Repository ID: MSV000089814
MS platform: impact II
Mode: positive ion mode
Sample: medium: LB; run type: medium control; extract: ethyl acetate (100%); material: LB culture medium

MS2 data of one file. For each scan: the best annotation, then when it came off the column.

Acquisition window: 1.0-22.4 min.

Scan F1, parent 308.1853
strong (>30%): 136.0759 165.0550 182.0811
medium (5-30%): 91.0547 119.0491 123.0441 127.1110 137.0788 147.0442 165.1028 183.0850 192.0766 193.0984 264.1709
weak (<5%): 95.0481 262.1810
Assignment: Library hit: Tyr-C8:0; C17H25NO4; [M+H]+; N(C(=O)CCCCCCC)C(Cc1ccc(O)cc1)C(=O)O. No standard was run, so an isomer is possible. Class: Carboxylic acids and derivatives. Elutes at 485 s.
Assigned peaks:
- 262.1810 C16H24NO2+ loss of CH2O2
- 182.0811 C9H12NO3+
- 165.0550 C9H9O3+
- 147.0442 C9H7O2+
- 136.0759 C8H10NO+ tyrosine immonium
- 127.1110 C8H15O+
- 123.0441 C7H7O2+
- 119.0491 C8H7O+
- 91.0547 C7H7+ benzyl/tropylium

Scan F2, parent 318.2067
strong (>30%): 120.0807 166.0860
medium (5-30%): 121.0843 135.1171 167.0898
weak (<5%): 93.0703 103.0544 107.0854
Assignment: The ion is C19H28NO3+. Class: Carboxylic acids and derivatives. Confidence 1.00. Elutes at 632 s.
Assigned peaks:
- 166.0860 C9H12NO2+
- 135.1171 C10H15+
- 103.0544 C8H7+
- 93.0703 C7H9+

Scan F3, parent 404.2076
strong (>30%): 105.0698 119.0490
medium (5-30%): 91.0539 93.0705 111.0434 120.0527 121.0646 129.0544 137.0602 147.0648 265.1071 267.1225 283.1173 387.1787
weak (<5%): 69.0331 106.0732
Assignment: Ion C22H30NO6+, likely [M+NH4]+ of C22H26O6; structure open. Confidence 0.99. Elutes at 550 s.
Assigned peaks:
- 387.1787 C22H27O6+ loss of NH3
- 283.1173 C14H19O6+
- 267.1225 C14H19O5+
- 265.1071 C14H17O5+
- 147.0648 C6H11O4+
- 137.0602 C8H9O2+
- 129.0544 C6H9O3+
- 121.0646 C8H9O+
- 119.0490 C8H7O+
- 111.0434 C6H7O2+
- 105.0698 C8H9+
- 93.0705 C7H9+
- 91.0539 C7H7+
- 69.0331 C4H5O+
Ranked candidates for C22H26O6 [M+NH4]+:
- Cc1ccc(C2OC3COC(c4ccc(C)cc4)OC3C(C(O)CO)O2)cc1 0.44
- Cc1ccc(C2OCC(C(O)C(O)C3COC(c4ccc(C)cc4)O3)O2)cc1 0.07
- Cc1ccc(C2OCC(C3OC(c4ccc(C)cc4)OC3C(O)CO)O2)cc1 0.04
- Cc1cccc(C2OC3COC(c4cccc(C)c4)OC3C(C(O)CO)O2)c1 0.03
- not listed 0.42

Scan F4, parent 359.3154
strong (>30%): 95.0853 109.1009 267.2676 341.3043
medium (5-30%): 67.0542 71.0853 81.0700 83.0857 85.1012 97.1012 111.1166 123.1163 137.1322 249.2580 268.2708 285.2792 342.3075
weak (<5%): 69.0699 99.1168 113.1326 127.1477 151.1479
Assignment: Level 3: C21H42O4 | [M+H]+ | MG 18:0 or isomer. Class: monoacylglycerol. Elutes at 976 s.
Assigned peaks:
- 341.3043 C21H41O3+ loss of H2O
- 285.2792 C18H37O2+ loss of C3H6O2
- 267.2676 C18H35O+ loss of C3H8O3
- 249.2580 C18H33+
- 151.1479 C11H19+
- 137.1322 C10H17+
- 123.1163 C9H15+
- 111.1166 C8H15+
- 109.1009 C8H13+
- 99.1168 C7H15+
- 97.1012 C7H13+
- 95.0853 C7H11+
- 85.1012 C6H13+
- 83.0857 C6H11+
- 81.0700 C6H9+
- 71.0853 C5H11+
- 69.0699 C5H9+
- 67.0542 C5H7+

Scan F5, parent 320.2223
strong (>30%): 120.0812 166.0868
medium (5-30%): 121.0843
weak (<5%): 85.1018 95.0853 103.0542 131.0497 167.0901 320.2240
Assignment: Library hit: Phe-C10:0; C19H29NO3; [M+H]+; CCCCCCCCCC(=O)NC(Cc1ccccc1)C(=O)O. Elutes at 692 s.
Assigned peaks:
- 320.2240 C19H30NO3+ (precursor)
- 166.0868 C9H12NO2+
- 131.0497 C9H7O+
- 103.0542 C8H7+
- 95.0853 C7H11+
- 85.1018 C6H13+

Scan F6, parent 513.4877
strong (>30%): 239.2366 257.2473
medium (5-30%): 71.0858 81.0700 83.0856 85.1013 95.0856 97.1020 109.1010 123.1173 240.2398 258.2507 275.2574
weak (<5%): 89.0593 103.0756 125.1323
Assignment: The ion is C32H65O4+. Class: Fatty Acyls. Confidence 1.00. Elutes at 949 s.
Assigned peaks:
- 275.2574 C16H35O3+
- 257.2473 C16H33O2+
- 239.2366 C16H31O+
- 125.1323 C9H17+
- 123.1173 C9H15+
- 109.1010 C8H13+
- 97.1020 C7H13+
- 95.0856 C7H11+
- 85.1013 C6H13+
- 83.0856 C6H11+
- 81.0700 C6H9+
- 71.0858 C5H11+

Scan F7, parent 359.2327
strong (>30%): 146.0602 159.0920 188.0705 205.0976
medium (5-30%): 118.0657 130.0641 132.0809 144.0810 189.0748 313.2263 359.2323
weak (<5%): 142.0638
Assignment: Level 2: C10:0 N-Acyl Tryptophan | C21H30N2O3 | [M+H]+ | N(C(=O)CCCCCCCCC)C(Cc1c[nH]c2ccccc12)C(=O)O A positional isomer or stereoisomer could give the same spectrum. Elutes at 666 s.
Assigned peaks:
- 359.2323 C21H31N2O3+ (precursor)
- 313.2263 C20H29N2O+ loss of CH2O2
- 205.0976 C11H13N2O2+
- 188.0705 C11H10NO2+
- 159.0920 C10H11N2+ tryptophan immonium
- 146.0602 C9H8NO+
- 144.0810 C10H10N+
- 132.0809 C9H10N+
- 118.0657 C8H8N+

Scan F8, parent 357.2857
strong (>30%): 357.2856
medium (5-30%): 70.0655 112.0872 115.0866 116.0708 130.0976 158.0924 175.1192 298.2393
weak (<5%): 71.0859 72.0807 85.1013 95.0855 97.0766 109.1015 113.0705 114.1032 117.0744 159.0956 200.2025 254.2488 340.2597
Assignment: Arg-C12:0, C18H36N4O3, [M+H]+, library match (level 2). SMILES CCCCCCCCCCCC(=O)NC(CCCN=C(N)N)C(=O)O Branching and double-bond position are not determined by this spectrum. Compound class: Organic acids and derivatives > Carboxylic acids and derivatives. Elutes at 527 s.
Assigned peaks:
- 357.2856 C18H37N4O3+ (precursor)
- 340.2597 C18H34N3O3+ loss of NH3
- 254.2488 C16H32NO+
- 175.1192 C6H15N4O2+
- 158.0924 C6H12N3O2+
- 130.0976 C5H12N3O+
- 116.0708 C5H10NO2+
- 115.0866 C5H11N2O+
- 114.1032 C5H12N3+
- 113.0705 C5H9N2O+
- 112.0872 C5H10N3+
- 109.1015 C8H13+
- 97.0766 C5H9N2+
- 95.0855 C7H11+
- 85.1013 C6H13+
- 72.0807 C4H10N+
- 71.0859 C5H11+
- 70.0655 C4H8N+

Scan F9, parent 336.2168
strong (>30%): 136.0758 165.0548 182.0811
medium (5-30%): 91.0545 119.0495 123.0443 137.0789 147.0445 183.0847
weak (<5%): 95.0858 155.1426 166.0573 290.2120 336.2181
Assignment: C19H29NO4, seen as [M+H]+. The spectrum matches C10:0 N-Acyl Tyrosine, CCCCCCCCCC(=O)NC(Cc1ccc(O)cc1)C(=O)O (MSI level 2). No standard was run, so an isomer is possible. (Organic acids and derivatives > Carboxylic acids and derivatives). Elutes at 584 s.
Assigned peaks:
- 336.2181 C19H30NO4+ (precursor)
- 290.2120 C18H28NO2+ loss of CH2O2
- 182.0811 C9H12NO3+
- 165.0548 C9H9O3+
- 155.1426 C10H19O+
- 147.0445 C9H7O2+
- 136.0758 C8H10NO+ tyrosine immonium
- 123.0443 C7H7O2+
- 119.0495 C8H7O+
- 95.0858 C7H11+
- 91.0545 C7H7+ benzyl/tropylium

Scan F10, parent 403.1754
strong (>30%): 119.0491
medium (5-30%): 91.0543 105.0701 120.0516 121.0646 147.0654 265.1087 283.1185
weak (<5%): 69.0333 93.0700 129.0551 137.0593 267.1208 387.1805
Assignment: Ion C22H27O7+, likely [M+H]+ of C22H26O7; structure open. Class: Benzene and substituted derivatives. Confidence 0.96. Elutes at 553 s.
Assigned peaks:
- 283.1185 C14H19O6+
- 147.0654 C6H11O4+
- 137.0593 C8H9O2+
- 129.0551 C6H9O3+
- 121.0646 C8H9O+
- 119.0491 C8H7O+
- 105.0701 C8H9+
- 91.0543 C7H7+
Ranked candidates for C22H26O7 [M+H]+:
- Cc1ccc(C2OC3COC(c4ccc(CO)cc4)OC3C(C(O)CO)O2)cc1 (in silico) 0.06
- Cc1ccc(C2OCC3OC(c4ccc(CO)cc4)OC(C(O)CO)C3O2)cc1 (in silico) 0.04
- Cc1ccc(C(=O)OCC(O)C(O)C(O)C2COC(c3ccc(C)cc3)O2)cc1 (in silico) 0.04
- not listed 0.86

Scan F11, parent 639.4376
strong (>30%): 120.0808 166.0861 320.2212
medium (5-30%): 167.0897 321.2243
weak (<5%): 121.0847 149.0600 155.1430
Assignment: The ion is C38H59N2O6+. Class: Carboxylic acids and derivatives. Confidence 0.97. Elutes at 683 s.
Assigned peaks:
- 320.2212 C19H30NO3+
- 166.0861 C9H12NO2+
- 155.1430 C10H19O+

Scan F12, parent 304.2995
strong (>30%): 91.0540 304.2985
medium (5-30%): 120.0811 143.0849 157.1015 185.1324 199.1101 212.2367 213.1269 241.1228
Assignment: The ion is C21H38N+. Class: Benzene and substituted derivatives. Confidence 1.00. Elutes at 682 s.
Assigned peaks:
- 304.2985 C21H38N+ (precursor)
- 212.2367 C14H30N+ loss of C7H8
- 91.0540 C7H7+
